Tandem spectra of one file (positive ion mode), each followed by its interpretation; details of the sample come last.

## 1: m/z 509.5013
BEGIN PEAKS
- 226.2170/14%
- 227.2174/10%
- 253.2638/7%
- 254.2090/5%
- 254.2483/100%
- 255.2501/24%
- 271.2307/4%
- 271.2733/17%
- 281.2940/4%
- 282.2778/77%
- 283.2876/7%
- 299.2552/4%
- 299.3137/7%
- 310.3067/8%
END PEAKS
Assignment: Likely formula C32H64N2O2 ([M+H]+, ion C32H65N2O2+). Class: Fatty Acyls. RT 580 s.
Peak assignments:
  226.2170 C14H28NO+
  253.2638 C16H33N2+
  254.2483 C16H32NO+
  271.2733 C16H35N2O+
  281.2940 C18H37N2+
  282.2778 C18H36NO+
Chance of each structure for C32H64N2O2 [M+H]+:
  N-[2-(tetradecanoylamino)ethyl]hexadecanamide, CCCCCCCCCCCCCCCC(=O)NCCNC(=O)CCCCCCCCCCCCC (0.50)
  something else (0.50)

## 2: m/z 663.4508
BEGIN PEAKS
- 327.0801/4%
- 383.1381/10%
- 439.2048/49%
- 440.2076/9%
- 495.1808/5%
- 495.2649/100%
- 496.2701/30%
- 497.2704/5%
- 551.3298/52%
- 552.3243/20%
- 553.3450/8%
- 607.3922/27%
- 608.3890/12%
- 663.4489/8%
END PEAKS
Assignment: Neutral formula C42H63O4P ([M+H]+); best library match Tris(2,4-di-tert-butylphenyl)phosphate, SMILES CC(C)(C)c1ccc(OP(=O)(Oc2ccc(C(C)(C)C)cc2C(C)(C)C)Oc2ccc(C(C)(C)C)cc2C(C)(C)C)c(C(C)(C)C)c1. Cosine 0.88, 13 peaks. RT 613 s.
Peak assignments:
  439.2048 C26H32O4P+
  495.2649 C30H40O4P+
  551.3298 C34H48O4P+
  607.3922 C38H56O4P+
  663.4489 precursor

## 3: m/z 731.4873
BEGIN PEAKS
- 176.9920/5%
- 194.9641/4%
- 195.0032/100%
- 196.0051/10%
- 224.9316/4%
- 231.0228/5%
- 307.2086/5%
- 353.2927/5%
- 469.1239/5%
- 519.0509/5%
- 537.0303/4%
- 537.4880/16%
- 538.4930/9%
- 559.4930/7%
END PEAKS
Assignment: Likely formula C37H73O10P ([M+Na]+, ion C37H73NaO10P+). Class: Glycerophospholipids. RT 444 s.
Peak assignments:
  176.9920 C3H7NaO5P+
  195.0032 C3H9NaO6P+
  307.2086 C22H27O+
  559.4930 C33H67O6+

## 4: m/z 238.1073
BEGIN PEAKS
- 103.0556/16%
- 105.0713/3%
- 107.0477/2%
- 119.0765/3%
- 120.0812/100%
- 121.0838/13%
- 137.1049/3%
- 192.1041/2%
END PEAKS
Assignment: [M+H]+ of C12H15NO4: N-lactoyl-phenylalanine, CC(O)C(=O)NC(Cc1ccccc1)C(=O)O. Class: Carboxylic acids and derivatives. RT 182 s.
Peak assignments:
  103.0556 C8H7+
  120.0812 C8H10N+ phenylalanine immonium
Chance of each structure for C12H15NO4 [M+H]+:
  N-lactoyl-phenylalanine, CC(O)C(=O)NC(Cc1ccccc1)C(=O)O (0.91)
  something else (0.09)

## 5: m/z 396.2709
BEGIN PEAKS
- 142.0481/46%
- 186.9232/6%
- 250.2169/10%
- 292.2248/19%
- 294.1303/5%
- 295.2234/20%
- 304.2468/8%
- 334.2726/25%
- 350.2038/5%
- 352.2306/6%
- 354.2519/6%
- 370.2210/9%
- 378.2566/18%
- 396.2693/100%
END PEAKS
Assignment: Ion formula C20H39NNaO5+; adduct and structure open. RT 307 s.
Peak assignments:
  142.0481 C4H9NNaO3+
  292.2248 C16H31NNaO2+
  295.2234 C16H32NaO3+
  304.2468 C16H34NO4+
  334.2726 C19H37NNaO2+
  396.2693 precursor

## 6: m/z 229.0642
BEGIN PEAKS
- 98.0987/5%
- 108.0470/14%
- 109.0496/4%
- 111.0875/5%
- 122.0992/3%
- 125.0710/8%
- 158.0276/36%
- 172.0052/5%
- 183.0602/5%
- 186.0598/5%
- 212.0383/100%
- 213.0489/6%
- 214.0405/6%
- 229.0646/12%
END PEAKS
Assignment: Likely formula C9H12N2O3S ([M+H]+, ion C9H13N2O3S+). RT 118 s.
Peak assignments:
  108.0470 C3H10NOS+
  125.0710 C6H9N2O+
  158.0276 C6H8NO2S+
  172.0052 C6H6NO3S+
  183.0602 C8H11N2OS+
  186.0598 C8H12NO2S+
  212.0383 C9H10NO3S+
  229.0646 precursor

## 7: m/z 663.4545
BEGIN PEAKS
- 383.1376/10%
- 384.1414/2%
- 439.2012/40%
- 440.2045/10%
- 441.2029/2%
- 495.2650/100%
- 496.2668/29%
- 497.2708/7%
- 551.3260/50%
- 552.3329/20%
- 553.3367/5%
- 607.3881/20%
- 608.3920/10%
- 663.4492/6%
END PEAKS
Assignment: Tris(2,4-di-tert-butylphenyl)phosphate, C42H63O4P, [M+H]+, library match (level 2). SMILES CC(C)(C)c1ccc(OP(=O)(Oc2ccc(C(C)(C)C)cc2C(C)(C)C)Oc2ccc(C(C)(C)C)cc2C(C)(C)C)c(C(C)(C)C)c1. Compound class: Organic phosphoric acids and derivatives. RT 615 s.
Peak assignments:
  439.2012 C26H32O4P+
  495.2650 C30H40O4P+
  551.3260 C34H48O4P+
  607.3881 C38H56O4P+
  663.4492 precursor

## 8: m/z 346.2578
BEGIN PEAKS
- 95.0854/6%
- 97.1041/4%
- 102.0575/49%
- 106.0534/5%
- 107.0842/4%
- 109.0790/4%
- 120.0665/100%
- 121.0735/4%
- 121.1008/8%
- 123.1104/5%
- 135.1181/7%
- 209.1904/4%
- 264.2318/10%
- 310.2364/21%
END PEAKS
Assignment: Likely formula C18H35NO5 ([M+H]+, ion C18H36NO5+). Class: Carboxylic acids and derivatives. RT 275 s.
Peak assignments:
  95.0854 C7H11+
  120.0665 C4H10NO3+
  121.1008 C9H13+
  135.1181 C10H15+
  209.1904 C14H25O+
  264.2318 C17H30NO+
  310.2364 C18H32NO3+

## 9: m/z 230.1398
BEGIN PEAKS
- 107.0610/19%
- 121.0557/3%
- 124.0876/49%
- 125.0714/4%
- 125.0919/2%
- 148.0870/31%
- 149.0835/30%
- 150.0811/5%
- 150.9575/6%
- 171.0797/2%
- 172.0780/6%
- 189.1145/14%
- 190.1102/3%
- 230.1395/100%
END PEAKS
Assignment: Ion formula C12H16N5+; adduct and structure open. RT 738 s.
Peak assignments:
  107.0610 C6H7N2+
  124.0876 C6H10N3+
  148.0870 C8H10N3+
  149.0835 C7H9N4+
  189.1145 C10H13N4+
  190.1102 C9H12N5+
  230.1395 precursor

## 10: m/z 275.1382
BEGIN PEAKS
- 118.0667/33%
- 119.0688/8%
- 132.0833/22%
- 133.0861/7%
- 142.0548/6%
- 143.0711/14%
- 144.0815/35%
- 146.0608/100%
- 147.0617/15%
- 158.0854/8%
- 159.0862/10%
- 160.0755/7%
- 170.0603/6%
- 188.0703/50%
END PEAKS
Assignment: Likely formula C15H18N2O3 ([M+H]+, ion C15H19N2O3+). RT 110 s.
Peak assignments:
  118.0667 C8H8N+
  143.0711 C7H11O3+
  144.0815 C10H10N+
  146.0608 C9H8NO+
  160.0755 C10H10NO+
  170.0603 C11H8NO+
  188.0703 C11H10NO2+

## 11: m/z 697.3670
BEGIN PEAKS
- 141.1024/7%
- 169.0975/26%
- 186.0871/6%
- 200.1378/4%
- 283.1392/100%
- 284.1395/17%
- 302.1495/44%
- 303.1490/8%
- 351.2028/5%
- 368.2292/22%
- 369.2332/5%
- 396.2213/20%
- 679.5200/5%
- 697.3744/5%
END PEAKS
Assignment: Likely formula C34H48N8O8 ([M+H]+, ion C34H49N8O8+). RT 208 s.
Peak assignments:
  141.1024 C7H13N2O+
  169.0975 C8H13N2O2+
  186.0871 C7H12N3O3+
  284.1395 C16H18N3O2+
  303.1490 C20H19N2O+
  697.3744 precursor
Chance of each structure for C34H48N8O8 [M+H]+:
  CCC(C)C(NC(=O)C(CC(N)=O)NC(=O)C(C)NC(=O)C1CCCN1)C(=O)N1CCCC1C(=O)NC(Cc1c[nH]c2ccccc12)C(=O)O (in silico) (0.17)
  something else (0.83)

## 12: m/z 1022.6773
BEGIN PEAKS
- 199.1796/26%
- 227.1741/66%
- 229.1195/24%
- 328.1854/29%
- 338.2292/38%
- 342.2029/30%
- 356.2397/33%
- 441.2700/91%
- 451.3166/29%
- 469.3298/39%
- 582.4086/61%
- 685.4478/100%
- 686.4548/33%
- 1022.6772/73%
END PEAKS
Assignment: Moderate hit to Surfactin B, N1C(=O)C(C(C)C)NC(=O)C(CC(C)C)NC(=O)C(CC(C)C)NC(=O)C(CCC(=O)O)NC(=O)CC(CCCCCCCCC(C)C)OC(=O)C(CC(C)C)NC(=O)C(CC(C)C)NC(=O)C1CC(=O)O; C52H91N7O13 as [M+H]+. The formula is firmer than the structure. Branching and double-bond position are not determined by this spectrum. RT 454 s.

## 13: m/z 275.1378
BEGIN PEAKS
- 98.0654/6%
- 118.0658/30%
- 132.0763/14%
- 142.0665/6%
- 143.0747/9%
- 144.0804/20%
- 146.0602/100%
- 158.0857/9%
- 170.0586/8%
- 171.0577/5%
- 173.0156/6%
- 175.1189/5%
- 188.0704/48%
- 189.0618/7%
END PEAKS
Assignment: Likely formula C15H18N2O3 ([M+H]+, ion C15H19N2O3+). RT 106 s.
Peak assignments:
  118.0658 C8H8N+
  142.0665 C10H8N+
  144.0804 C10H10N+
  146.0602 C9H8NO+
  188.0704 C11H10NO2+
Chance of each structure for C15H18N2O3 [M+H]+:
  3-(1H-indol-3-yl)-2-(2-methylpropanamido)propanoic acid, CC(C)C(=O)NC(Cc1c[nH]c2ccccc12)C(=O)O (0.19)
  3-(1H-indol-3-yl)-2-morpholin-4-ylpropanoic acid, O=C(O)C(Cc1c[nH]c2ccccc12)N1CCOCC1 (0.03)
  C4:0 N-Acyl Tryptophan, CCCC(=O)NC(Cc1c[nH]c2ccccc12)C(=O)O (in silico) (0.03)
  something else (0.75)

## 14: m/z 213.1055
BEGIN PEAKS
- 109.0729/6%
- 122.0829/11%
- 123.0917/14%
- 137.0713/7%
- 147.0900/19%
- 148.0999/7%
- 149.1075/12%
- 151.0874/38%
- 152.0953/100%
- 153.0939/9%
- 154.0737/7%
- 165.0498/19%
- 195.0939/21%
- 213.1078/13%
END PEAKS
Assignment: Likely formula C10H16N2OS ([M+H]+, ion C10H17N2OS+). Class: Diazines. RT 186 s.
Peak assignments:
  123.0917 C7H11N2+
  137.0713 C7H9N2O+
  149.1075 C9H13N2+
  151.0874 C8H11N2O+
  165.0498 C8H9N2S+
  195.0939 C10H15N2S+
  213.1078 precursor

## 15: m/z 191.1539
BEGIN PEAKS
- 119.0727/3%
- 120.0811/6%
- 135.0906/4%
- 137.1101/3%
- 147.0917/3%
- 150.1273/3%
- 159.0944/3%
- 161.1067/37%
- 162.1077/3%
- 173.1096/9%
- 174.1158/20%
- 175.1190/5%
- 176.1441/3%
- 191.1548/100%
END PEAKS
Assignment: Ion formula C12H19N2+; adduct and structure open. RT 174 s.
Peak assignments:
  120.0811 C8H10N+
  135.0906 C8H11N2+
  147.0917 C9H11N2+
  150.1273 C10H16N+
  161.1067 C10H13N2+
  191.1548 precursor

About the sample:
Organism or sample type: Bacillus subtilis
Acquired on: maXis
Genotype: morphotype S
Strain: EA-CB0015
Data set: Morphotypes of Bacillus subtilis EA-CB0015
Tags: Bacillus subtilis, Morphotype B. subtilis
